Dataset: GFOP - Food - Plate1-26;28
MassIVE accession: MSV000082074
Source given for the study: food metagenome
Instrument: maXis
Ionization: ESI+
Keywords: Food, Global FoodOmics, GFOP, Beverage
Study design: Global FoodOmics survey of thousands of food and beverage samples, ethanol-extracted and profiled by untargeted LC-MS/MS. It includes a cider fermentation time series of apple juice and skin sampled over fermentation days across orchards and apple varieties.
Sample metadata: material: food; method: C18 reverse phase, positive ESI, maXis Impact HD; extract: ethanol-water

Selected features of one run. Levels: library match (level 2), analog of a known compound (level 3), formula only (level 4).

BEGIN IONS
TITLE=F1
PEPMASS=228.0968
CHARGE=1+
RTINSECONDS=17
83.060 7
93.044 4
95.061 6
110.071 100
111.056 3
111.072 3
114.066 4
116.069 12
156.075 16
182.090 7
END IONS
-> Likely formula C9H13N3O4 ([M+H]+, ion C9H14N3O4+). (p = 0.99).
Peak assignments: 83.060 C4H7N2+ | 95.061 C5H7N2+ | 110.071 C5H8N3+ | 114.066 C4H8N3O+ | 116.069 C5H10NO2+ | 156.075 C6H10N3O2+ loss of C3H4O2

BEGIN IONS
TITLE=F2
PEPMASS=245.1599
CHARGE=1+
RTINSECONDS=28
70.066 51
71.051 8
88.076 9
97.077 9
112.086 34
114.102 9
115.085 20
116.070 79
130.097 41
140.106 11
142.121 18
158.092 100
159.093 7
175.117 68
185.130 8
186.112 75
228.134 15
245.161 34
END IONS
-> Level 2: C4:0 N-Acyl Arginine | C10H20N4O3 | [M+H]+ | CCCC(=O)NC(CCCN=C(N)N)C(=O)O Isomers are not excluded.
Peak assignments: 88.076 C4H10NO+ from *NC(=O)CCC | 112.086 C5H10N3+ | 114.102 C5H12N3+ | 115.085 C5H11N2O+ | 116.070 C5H10NO2+ | 130.097 C5H12N3O+ | 140.106 C8H14NO+ | 142.121 C8H16NO+ | 158.092 C6H12N3O2+ from *C(CCCN=C(N)N)C(=O)O | 175.117 C6H15N4O2+ from *NC(CCCN=C(N)N)C(=O)O | 186.112 C9H16NO3+ from *CCCC(NC(=O)CCC)C(=O)O | 228.134 C10H18N3O3+ loss of NH3 | 245.161 C10H21N4O3+ precursor

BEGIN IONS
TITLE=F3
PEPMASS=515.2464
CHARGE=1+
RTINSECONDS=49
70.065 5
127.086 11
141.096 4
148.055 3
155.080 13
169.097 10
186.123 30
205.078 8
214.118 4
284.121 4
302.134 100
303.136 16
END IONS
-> Likely formula C21H34N6O9 ([M+H]+, ion C21H35N6O9+). Likely class: Carboxylic acids and derivatives. (p = 1.00).
Peak assignments: 70.065 C4H8N+ | 127.086 C6H11N2O+ | 155.080 C7H11N2O2+ | 169.097 C8H13N2O2+ | 186.123 C8H16N3O2+ | 302.134 C12H20N3O6+
Candidates for C21H34N6O9 [M+H]+, with the chance of each: CC(C)C(NC(=O)C(N)CC(N)=O)C(=O)N1CCCC1C(=O)NCC(=O)NC(CCC(=O)O)C(=O)O (in silico) 0.21 | something else 0.79

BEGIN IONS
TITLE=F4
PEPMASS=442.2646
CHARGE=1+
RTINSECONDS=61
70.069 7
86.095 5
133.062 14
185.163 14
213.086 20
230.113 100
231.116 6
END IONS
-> Likely formula C20H35N5O6 ([M+H]+, ion C20H36N5O6+). (p = 0.99).
Peak assignments: 86.095 C5H12N+ | 133.062 C7H7N3+• | 185.163 C10H21N2O+ | 213.086 C9H13N2O4+ | 230.113 C9H16N3O4+
Candidates for C20H35N5O6 [M+H]+, with the chance of each: CCC(C)C(N)C(=O)NC(C(=O)N1CCCC1C(=O)NC(CC(N)=O)C(=O)O)C(C)C (in silico) 0.10 | CC(C)CC(N)C(=O)NC(C(=O)N1CCCC1C(=O)NC(CC(N)=O)C(=O)O)C(C)C (in silico) 0.07 | something else 0.83

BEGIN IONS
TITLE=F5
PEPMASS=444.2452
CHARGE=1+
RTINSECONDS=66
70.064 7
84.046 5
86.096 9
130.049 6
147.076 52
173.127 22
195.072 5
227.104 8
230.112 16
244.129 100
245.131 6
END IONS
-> Likely formula C19H33N5O7 ([M+H]+, ion C19H34N5O7+). (p = 0.99).
Peak assignments: 70.064 C4H8N+ | 86.096 C5H12N+ | 130.049 C5H8NO3+ | 147.076 C5H11N2O3+ | 173.127 C8H17N2O2+ | 195.072 C4H11N4O5+ | 230.112 C9H16N3O4+ | 244.129 C10H18N3O4+
Candidates for C19H33N5O7 [M+H]+, with the chance of each: CCC(C)C(NC(=O)C(N)CO)C(=O)N1CCCC1C(=O)NC(CCC(N)=O)C(=O)O (in silico) 0.13 | CC(C)CC(NC(=O)C(N)CO)C(=O)N1CCCC1C(=O)NC(CCC(N)=O)C(=O)O (in silico) 0.06 | something else 0.81

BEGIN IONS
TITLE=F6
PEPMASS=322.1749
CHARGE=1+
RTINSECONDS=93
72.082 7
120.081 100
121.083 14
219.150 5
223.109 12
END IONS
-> Likely formula C16H23N3O4 ([M+H]+, ion C16H24N3O4+). (p = 0.90).
Peak assignments: 120.081 C8H10N+ | 223.109 C14H13N3+•
Candidates for C16H23N3O4 [M+H]+, with the chance of each: Phe-Val-Gly, CC(C)C(NC(=O)C(N)Cc1ccccc1)C(=O)NCC(=O)O 0.12 | Phe-Gly-Val, CC(C)C(NC(=O)CNC(=O)C(N)Cc1ccccc1)C(=O)O 0.05 | Val-Phe-Gly, CC(C)C(N)C(=O)NC(Cc1ccccc1)C(=O)NCC(=O)O 0.03 | something else 0.80

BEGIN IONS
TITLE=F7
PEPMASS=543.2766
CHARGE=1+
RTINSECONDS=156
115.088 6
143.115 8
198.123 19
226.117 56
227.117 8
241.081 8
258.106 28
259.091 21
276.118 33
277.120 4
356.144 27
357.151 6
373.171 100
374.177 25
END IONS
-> Likely formula C23H38N6O9 ([M+H]+, ion C23H39N6O9+). (p = 0.99).
Peak assignments: 198.123 C9H16N3O2+ | 226.117 C10H16N3O3+ | 227.117 C14H15N2O+ | 258.106 C10H16N3O5+ | 276.118 C10H18N3O6+ | 356.144 C15H22N3O7+ | 373.171 C15H25N4O7+
Candidates for C23H38N6O9 [M+H]+, with the chance of each: CCC(C)C(NC(=O)CN)C(=O)N1CCCC1C(=O)NC(CCC(N)=O)C(=O)NC(CCC(=O)O)C(=O)O (in silico) 0.12 | CC(C)CC(NC(=O)CN)C(=O)N1CCCC1C(=O)NC(CCC(N)=O)C(=O)NC(CCC(=O)O)C(=O)O (in silico) 0.09 | something else 0.79

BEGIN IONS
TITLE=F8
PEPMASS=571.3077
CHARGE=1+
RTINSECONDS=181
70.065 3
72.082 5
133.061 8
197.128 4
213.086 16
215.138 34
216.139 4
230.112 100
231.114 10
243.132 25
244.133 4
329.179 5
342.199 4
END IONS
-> Likely formula C25H42N6O9 ([M+H]+, ion C25H43N6O9+). Likely class: Polypeptides. (p = 0.99).
Peak assignments: 133.061 C4H9N2O3+ | 215.138 C10H19N2O3+ | 230.112 C9H16N3O4+ | 243.132 C11H19N2O4+
Candidates for C25H42N6O9 [M+H]+, with the chance of each: CCC(C)C(NC(=O)C(N)CCC(=O)O)C(=O)NC(C(=O)N1CCCC1C(=O)NC(CC(N)=O)C(=O)O)C(C)C 0.49 | something else 0.51

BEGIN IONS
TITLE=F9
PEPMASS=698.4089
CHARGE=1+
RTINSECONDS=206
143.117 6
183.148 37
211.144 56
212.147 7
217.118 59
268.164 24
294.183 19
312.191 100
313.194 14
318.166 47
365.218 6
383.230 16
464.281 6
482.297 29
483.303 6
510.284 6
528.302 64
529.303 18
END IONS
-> Likely formula C32H55N7O10 ([M+H]+, ion C32H56N7O10+). (p = 0.99).
Peak assignments: 143.117 C7H15N2O+ | 183.148 C10H19N2O+ | 211.144 C11H19N2O2+ | 268.164 C13H22N3O3+ | 294.183 C20H24NO+ | 383.230 C23H31N2O3+ | 482.297 C23H40N5O6+ | 483.303 C25H43N2O7+

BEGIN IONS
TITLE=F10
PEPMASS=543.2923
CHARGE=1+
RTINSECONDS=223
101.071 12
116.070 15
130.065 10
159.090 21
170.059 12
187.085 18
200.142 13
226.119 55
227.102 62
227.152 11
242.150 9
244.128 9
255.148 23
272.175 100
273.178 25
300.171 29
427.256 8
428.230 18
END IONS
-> Likely formula C27H38N6O6 ([M+H]+, ion C27H39N6O6+). (p = 0.99).
Peak assignments: 101.071 C4H9N2O+ | 116.070 C5H10NO2+ | 130.065 C9H8N+ | 159.090 C10H11N2+ | 170.059 C11H8NO+ | 187.085 C11H11N2O+ | 200.142 C14H18N+ | 227.152 C15H19N2+ | 244.128 C10H18N3O4+ | 255.148 C16H19N2O+ | 272.175 C16H22N3O+
Candidates for C27H38N6O6 [M+H]+, with the chance of each: CC(C)CC(NC(=O)C(N)Cc1c[nH]c2ccccc12)C(=O)NC(CCC(N)=O)C(=O)N1CCCC1C(=O)O (in silico) 0.15 | CCC(C)C(NC(=O)C(N)Cc1c[nH]c2ccccc12)C(=O)NC(CCC(N)=O)C(=O)N1CCCC1C(=O)O (in silico) 0.06 | something else 0.79

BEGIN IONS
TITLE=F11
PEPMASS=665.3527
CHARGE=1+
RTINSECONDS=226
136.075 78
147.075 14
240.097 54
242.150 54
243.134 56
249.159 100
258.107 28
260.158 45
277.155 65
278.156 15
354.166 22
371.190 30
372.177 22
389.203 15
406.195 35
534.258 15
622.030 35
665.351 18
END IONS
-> Likely formula C31H48N6O10 ([M+H]+, ion C31H49N6O10+). Likely class: Carboxylic acids and derivatives. (p = 0.99).
Peak assignments: 136.075 C8H10NO+ | 147.075 C5H11N2O3+ | 240.097 C10H14N3O4+ | 242.150 C11H20N3O3+ | 249.159 C14H21N2O2+ | 258.107 C10H16N3O5+ | 260.158 C11H22N3O4+ | 277.155 C15H21N2O3+ | 406.195 C20H28N3O6+ | 534.258 C30H36N3O6+ | 665.351 C31H49N6O10+ precursor
Candidates for C31H48N6O10 [M+H]+, with the chance of each: CC(C)CC(NC(=O)C(CCC(N)=O)NC(=O)C(CCC(=O)O)NC(=O)C(CC(C)C)NC(=O)C(N)Cc1ccc(O)cc1)C(=O)O (in silico) 0.07 | CCC(C)C(NC(=O)C(CCC(N)=O)NC(=O)C(CCC(=O)O)NC(=O)C(CC(C)C)NC(=O)C(N)Cc1ccc(O)cc1)C(=O)O (in silico) 0.04 | CCC(C)C(NC(=O)C(N)Cc1ccc(O)cc1)C(=O)NC(CCC(=O)O)C(=O)NC(CCC(N)=O)C(=O)NC(CC(C)C)C(=O)O (in silico) 0.03 | something else 0.86

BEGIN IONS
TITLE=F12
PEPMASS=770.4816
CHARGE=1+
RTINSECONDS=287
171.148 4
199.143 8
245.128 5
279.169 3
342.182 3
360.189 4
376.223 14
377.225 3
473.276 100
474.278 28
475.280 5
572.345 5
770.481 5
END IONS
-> Likely formula C40H63N7O8 ([M+H]+, ion C40H64N7O8+). Likely class: Polypeptides. (p = 0.96).
Peak assignments: 199.143 C10H19N2O2+ | 245.128 C14H17N2O2+ | 770.481 C40H64N7O8+ precursor
Candidates for C40H63N7O8 [M+H]+, with the chance of each: CC(C)CC(NC(=O)C(Cc1ccccc1)NC(=O)C1CCCN1C(=O)C1CCCN1C(=O)C(NC(=O)C(NC(=O)C(N)C(C)C)C(C)C)C(C)C)C(=O)O (in silico) 0.15 | something else 0.85
